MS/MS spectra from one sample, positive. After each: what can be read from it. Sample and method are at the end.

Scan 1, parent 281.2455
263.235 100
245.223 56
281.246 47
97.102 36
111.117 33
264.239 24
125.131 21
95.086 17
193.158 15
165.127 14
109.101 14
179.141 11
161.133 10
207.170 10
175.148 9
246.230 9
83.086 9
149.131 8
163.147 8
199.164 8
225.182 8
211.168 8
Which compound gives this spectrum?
Ion formula C18H33O2+; adduct and structure open. Likely class: Fatty Acyls. Confidence 1.00. Elutes at 6.2 min.
Annotated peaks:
  83.086: C6H11+
  95.086: C7H11+
  97.102: C7H13+
  109.101: C8H13+
  111.117: C8H15+
  125.131: C9H17+
  149.131: C11H17+
  163.147: C12H19+
  165.127: C11H17O+
  179.141: C12H19O+
  193.158: C13H21O+
  211.168: C13H23O2+
  263.235: C18H31O+
  281.246: C18H33O2+ precursor

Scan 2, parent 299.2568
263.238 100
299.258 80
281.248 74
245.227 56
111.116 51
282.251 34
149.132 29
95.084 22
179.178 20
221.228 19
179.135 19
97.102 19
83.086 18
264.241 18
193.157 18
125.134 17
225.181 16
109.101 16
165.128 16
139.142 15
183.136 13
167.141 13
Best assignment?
Ion formula C18H35O3+; adduct and structure open. Confidence 1.00. Elutes at 6.7 min.
Annotated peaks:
  83.086: C6H11+
  95.084: C7H11+
  97.102: C7H13+
  109.101: C8H13+
  111.116: C8H15+
  125.134: C9H17+
  149.132: C11H17+
  167.141: C11H19O+
  179.178: C13H23+
  183.136: C11H19O2+
  221.228: C16H29+
  245.227: C18H29+
  263.238: C18H31O+
  281.248: C18H33O2+
  299.258: C18H35O3+ precursor

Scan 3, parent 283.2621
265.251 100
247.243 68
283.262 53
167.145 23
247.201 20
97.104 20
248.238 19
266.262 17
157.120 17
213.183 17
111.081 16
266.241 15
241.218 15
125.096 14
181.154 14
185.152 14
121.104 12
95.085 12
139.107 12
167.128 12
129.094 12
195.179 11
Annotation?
Ion formula C18H35O2+; adduct and structure open. Confidence 1.00. Elutes at 7.7 min.
Annotated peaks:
  95.085: C7H11+
  111.081: C7H11O+
  125.096: C8H13O+
  185.152: C11H21O2+
  213.183: C13H25O2+
  241.218: C15H29O2+
  247.243: C18H31+
  265.251: C18H33O+
  283.262: C18H35O2+ precursor

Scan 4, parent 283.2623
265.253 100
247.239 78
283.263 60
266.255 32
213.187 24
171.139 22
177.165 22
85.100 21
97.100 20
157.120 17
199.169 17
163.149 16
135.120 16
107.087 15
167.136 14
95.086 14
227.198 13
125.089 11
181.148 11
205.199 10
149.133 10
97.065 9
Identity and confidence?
Ion formula C18H35O2+; adduct and structure open. Confidence 0.99. Elutes at 7.7 min.
Annotated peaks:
  85.100: C6H13+
  95.086: C7H11+
  97.065: C6H9O+
  97.100: C7H13+
  107.087: C8H11+
  149.133: C11H17+
  157.120: C9H17O2+
  171.139: C10H19O2+
  199.169: C12H23O2+
  213.187: C13H25O2+
  227.198: C14H27O2+
  247.239: C18H31+
  265.253: C18H33O+
  283.263: C18H35O2+ precursor

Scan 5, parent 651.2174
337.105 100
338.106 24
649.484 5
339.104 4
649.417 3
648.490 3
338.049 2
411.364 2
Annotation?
Ion formula C36H36NaO10+; adduct and structure open. Confidence 0.98. Elutes at 8.9 min.

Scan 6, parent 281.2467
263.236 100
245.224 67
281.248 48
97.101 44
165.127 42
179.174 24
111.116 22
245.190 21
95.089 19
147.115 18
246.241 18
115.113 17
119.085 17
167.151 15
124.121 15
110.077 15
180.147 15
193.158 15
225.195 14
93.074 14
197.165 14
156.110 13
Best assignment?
Ion formula C18H33O2+; adduct and structure open. Confidence 0.99. Elutes at 6.1 min.
Annotated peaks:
  97.101: C7H13+
  111.116: C8H15+
  115.113: C7H15O+
  119.085: C9H11+
  147.115: C11H15+
  165.127: C11H17O+
  193.158: C13H21O+
  245.224: C18H29+
  263.236: C18H31O+
  281.248: C18H33O2+ precursor

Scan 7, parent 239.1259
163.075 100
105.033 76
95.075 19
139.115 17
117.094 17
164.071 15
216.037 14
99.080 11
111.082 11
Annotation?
Likely formula C13H18O4 ([M+H]+, ion C13H19O4+). Likely class: Benzene and substituted derivatives. Confidence 0.91. Elutes at 5.2 min.
Annotated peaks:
  99.080: C6H11O+
  105.033: C7H5O+
  111.082: C7H11O+
  163.075: C10H11O2+

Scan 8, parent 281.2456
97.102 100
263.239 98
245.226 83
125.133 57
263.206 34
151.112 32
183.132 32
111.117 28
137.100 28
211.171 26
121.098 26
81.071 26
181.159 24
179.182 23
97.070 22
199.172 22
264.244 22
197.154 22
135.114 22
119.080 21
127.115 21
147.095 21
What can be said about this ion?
Ion formula C18H33O2+; adduct and structure open. Confidence 1.00. Elutes at 5.5 min.
Annotated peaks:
  81.071: C6H9+
  97.102: C7H13+
  111.117: C8H15+
  125.133: C9H17+
  151.112: C10H15O+
  181.159: C12H21O+
  197.154: C12H21O2+
  211.171: C13H23O2+
  245.226: C18H29+
  263.239: C18H31O+

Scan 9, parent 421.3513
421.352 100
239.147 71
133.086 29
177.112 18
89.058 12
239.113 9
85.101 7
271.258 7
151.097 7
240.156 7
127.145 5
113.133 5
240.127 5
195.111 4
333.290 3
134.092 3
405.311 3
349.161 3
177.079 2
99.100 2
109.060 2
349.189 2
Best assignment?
Likely formula C23H48O6 ([M+H]+, ion C23H49O6+). Likely class: Organooxygen compounds. Confidence 0.93. Elutes at 6.6 min.
Structure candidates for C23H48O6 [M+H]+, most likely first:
  2-[2-[2-[2-(2-tridecoxyethoxy)ethoxy]ethoxy]ethoxy]ethanol, CCCCCCCCCCCCCOCCOCCOCCOCCOCCO 46%
  CC(C)CC(C)CC(C)CC(C)COCCOCCOCCOCCOCCO 4%
  CC(C)CC(C)CCCC(C)CCOCCOCCOCCOCCOCCO 3%
  none of these 47%
Annotated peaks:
  85.101: C6H13+
  113.133: C8H17+
  151.097: C6H15O4+
  239.147: C10H23O6+
  421.352: C23H49O6+ precursor

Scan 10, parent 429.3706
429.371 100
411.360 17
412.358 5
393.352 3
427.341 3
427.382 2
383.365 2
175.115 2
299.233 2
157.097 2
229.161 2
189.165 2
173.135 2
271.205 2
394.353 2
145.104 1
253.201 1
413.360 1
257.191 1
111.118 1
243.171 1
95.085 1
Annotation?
Ion formula C29H49O2+; adduct and structure open. Confidence 0.95. Elutes at 8.5 min.
Annotated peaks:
  95.085: C7H11+
  111.118: C8H15+
  189.165: C14H21+
  229.161: C16H21O+
  257.191: C18H25O+
  271.205: C19H27O+
  299.233: C21H31O+
  383.365: C28H47+
  393.352: C29H45+
  411.360: C29H47O+
  429.371: C29H49O2+ precursor

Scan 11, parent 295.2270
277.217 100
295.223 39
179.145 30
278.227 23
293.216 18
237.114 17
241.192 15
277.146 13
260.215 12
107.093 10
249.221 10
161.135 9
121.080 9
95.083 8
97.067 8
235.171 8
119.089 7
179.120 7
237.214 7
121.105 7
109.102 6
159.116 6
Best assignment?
Ion formula C18H31O3+; adduct and structure open. Confidence 0.98. Elutes at 6.1 min.
Annotated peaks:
  109.102: C8H13+
  159.116: C12H15+
  179.145: C12H19O+
  235.171: C15H23O2+
  241.192: C18H25+
  249.221: C17H29O+
  277.217: C18H29O2+

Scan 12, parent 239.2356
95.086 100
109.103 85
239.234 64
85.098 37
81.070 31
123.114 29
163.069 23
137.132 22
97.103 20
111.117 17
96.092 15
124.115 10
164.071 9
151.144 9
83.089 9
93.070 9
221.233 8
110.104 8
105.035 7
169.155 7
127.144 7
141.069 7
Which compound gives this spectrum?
Ion formula C16H31O+; adduct and structure open. Likely class: Fatty Acyls. Confidence 1.00. Elutes at 7.6 min.
Annotated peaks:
  81.070: C6H9+
  93.070: C7H9+
  95.086: C7H11+
  97.103: C7H13+
  109.103: C8H13+
  111.117: C8H15+
  137.132: C10H17+

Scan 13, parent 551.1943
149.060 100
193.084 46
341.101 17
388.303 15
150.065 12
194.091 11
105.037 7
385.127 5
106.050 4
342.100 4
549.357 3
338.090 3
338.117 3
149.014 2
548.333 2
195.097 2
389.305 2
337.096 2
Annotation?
Likely formula C30H30O10 ([M+H]+, ion C30H31O10+). Likely class: Benzene and substituted derivatives. Confidence 0.95. Elutes at 6.0 min.
Structure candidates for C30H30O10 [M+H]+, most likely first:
  O=C(OCCOCCOC(=O)c1ccccc1C(=O)OCCOCCOC(=O)c1ccccc1)c1ccccc1 (in silico) 22%
  none of these 78%
Annotated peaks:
  149.060: C9H9O2+
  193.084: C11H13O3+
  341.101: C19H17O6+

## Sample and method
Source given for the study: environmental samples
MS platform: maXis
Study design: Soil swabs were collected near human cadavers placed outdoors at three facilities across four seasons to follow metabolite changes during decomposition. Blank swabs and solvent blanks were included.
Run details: material: soil swab near human cadaver; treatment: cadaver decomposition; method: reverse phase C18, positive ESI, maXis II; setting: semi-arid steppe facility
Title: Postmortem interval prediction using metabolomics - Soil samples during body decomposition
